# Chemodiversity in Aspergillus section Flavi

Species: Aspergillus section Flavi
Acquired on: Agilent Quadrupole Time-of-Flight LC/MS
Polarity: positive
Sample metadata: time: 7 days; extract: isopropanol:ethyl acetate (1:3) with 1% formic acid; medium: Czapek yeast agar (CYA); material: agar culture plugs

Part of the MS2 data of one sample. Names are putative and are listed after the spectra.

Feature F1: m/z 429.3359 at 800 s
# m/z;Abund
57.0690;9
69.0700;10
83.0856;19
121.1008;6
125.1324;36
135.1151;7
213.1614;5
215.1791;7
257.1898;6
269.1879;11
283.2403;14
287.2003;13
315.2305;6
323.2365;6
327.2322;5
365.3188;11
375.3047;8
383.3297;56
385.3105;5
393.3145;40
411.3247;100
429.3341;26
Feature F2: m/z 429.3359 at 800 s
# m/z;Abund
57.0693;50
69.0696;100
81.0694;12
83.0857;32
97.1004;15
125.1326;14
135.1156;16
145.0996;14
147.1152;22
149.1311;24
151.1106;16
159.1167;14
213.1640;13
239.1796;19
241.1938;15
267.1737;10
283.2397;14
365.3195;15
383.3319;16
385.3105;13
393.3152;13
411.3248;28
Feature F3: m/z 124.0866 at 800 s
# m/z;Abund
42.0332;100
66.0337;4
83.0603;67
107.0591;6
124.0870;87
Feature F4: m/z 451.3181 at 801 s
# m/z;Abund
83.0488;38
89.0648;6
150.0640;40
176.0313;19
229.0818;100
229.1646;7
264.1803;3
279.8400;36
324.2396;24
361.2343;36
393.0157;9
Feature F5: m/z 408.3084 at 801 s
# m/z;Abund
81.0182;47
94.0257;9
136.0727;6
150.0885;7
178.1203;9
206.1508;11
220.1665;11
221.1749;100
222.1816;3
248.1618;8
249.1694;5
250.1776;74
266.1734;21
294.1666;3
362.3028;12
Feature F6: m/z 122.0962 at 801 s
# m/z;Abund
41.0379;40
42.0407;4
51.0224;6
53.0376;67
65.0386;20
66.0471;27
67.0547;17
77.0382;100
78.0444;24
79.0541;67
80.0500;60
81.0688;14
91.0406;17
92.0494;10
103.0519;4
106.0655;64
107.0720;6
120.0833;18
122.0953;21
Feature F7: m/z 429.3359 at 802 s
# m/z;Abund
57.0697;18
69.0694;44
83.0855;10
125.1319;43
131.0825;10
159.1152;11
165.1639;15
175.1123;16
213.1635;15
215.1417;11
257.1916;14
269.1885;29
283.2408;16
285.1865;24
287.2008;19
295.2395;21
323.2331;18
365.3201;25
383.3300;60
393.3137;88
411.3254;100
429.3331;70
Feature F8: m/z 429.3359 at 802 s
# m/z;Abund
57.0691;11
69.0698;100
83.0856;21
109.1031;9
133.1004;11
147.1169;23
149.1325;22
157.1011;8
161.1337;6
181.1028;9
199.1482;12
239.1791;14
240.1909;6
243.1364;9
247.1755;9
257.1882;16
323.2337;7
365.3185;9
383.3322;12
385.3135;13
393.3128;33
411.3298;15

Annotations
F1 (429.3359): Composition C28H45O3+; not identified further. (p = 1.00).
Peak formulas, by exact mass: 57.0690: C4H9+; 69.0700: C5H9+; 83.0856: C6H11+; 121.1008: C9H13+; 125.1324: C9H17+; 215.1791: C16H23+; 257.1898: C18H25O+; 269.1879: C19H25O+; 283.2403: C21H31+; 287.2003: C19H27O2+; 315.2305: C21H31O2+; 327.2322: C22H31O2+; 365.3188: C27H41+; 375.3047: C28H39+; 383.3297: C27H43O+; 385.3105: C26H41O2+; 393.3145: C28H41O+; 411.3247: C28H43O2+; 429.3341: C28H45O3+ precursor
F2 (429.3359): Composition C28H45O3+; not identified further.
Peak formulas, by exact mass: 57.0693: C4H9+; 69.0696: C5H9+; 81.0694: C6H9+; 83.0857: C6H11+; 97.1004: C7H13+; 125.1326: C9H17+; 135.1156: C10H15+; 149.1311: C11H17+; 151.1106: C10H15O+; 159.1167: C12H15+; 213.1640: C16H21+; 239.1796: C18H23+; 241.1938: C18H25+; 283.2397: C21H31+; 365.3195: C27H41+; 383.3319: C27H43O+; 385.3105: C26H41O2+; 393.3152: C28H41O+; 411.3248: C28H43O2+
F3 (124.0866): Composition C6H10N3+; not identified further.
Peak formulas, by exact mass: 42.0332: C2H4N+; 83.0603: C4H7N2+
F4 (451.3181): Composition C28H44NaO3+; not identified further. This ion alone may not settle the call. (p = 0.96).
Peak formulas, by exact mass: 83.0488: C5H7O+; 229.0818: C12H14NaO3+; 324.2396: C21H33NaO+•
F5 (408.3084): No annotation.
F6 (122.0962): Composition C8H12N+; not identified further.
Peak formulas, by exact mass: 41.0379: C3H5+; 51.0224: C4H3+; 53.0376: C4H5+; 65.0386: C5H5+; 67.0547: C5H7+; 77.0382: C6H5+; 79.0541: C6H7+; 80.0500: C5H6N+; 81.0688: C6H9+; 92.0494: C6H6N+; 106.0655: C7H8N+; 122.0953: C8H12N+ precursor
F7 (429.3359): Composition C28H45O3+; not identified further. (p = 1.00).
Peak formulas, by exact mass: 57.0697: C4H9+; 69.0694: C5H9+; 83.0855: C6H11+; 125.1319: C9H17+; 165.1639: C12H21+; 175.1123: C12H15O+; 213.1635: C16H21+; 215.1417: C15H19O+; 269.1885: C19H25O+; 283.2408: C21H31+; 287.2008: C19H27O2+; 295.2395: C22H31+; 365.3201: C27H41+; 383.3300: C27H43O+; 393.3137: C28H41O+; 411.3254: C28H43O2+; 429.3331: C28H45O3+ precursor
F8 (429.3359): Composition C28H45O3+; not identified further. (p = 1.00).
Peak formulas, by exact mass: 57.0691: C4H9+; 69.0698: C5H9+; 83.0856: C6H11+; 133.1004: C10H13+; 147.1169: C11H15+; 149.1325: C11H17+; 157.1011: C12H13+; 199.1482: C15H19+; 239.1791: C18H23+; 243.1364: C16H19O2+; 257.1882: C18H25O+; 365.3185: C27H41+; 383.3322: C27H43O+; 393.3128: C28H41O+
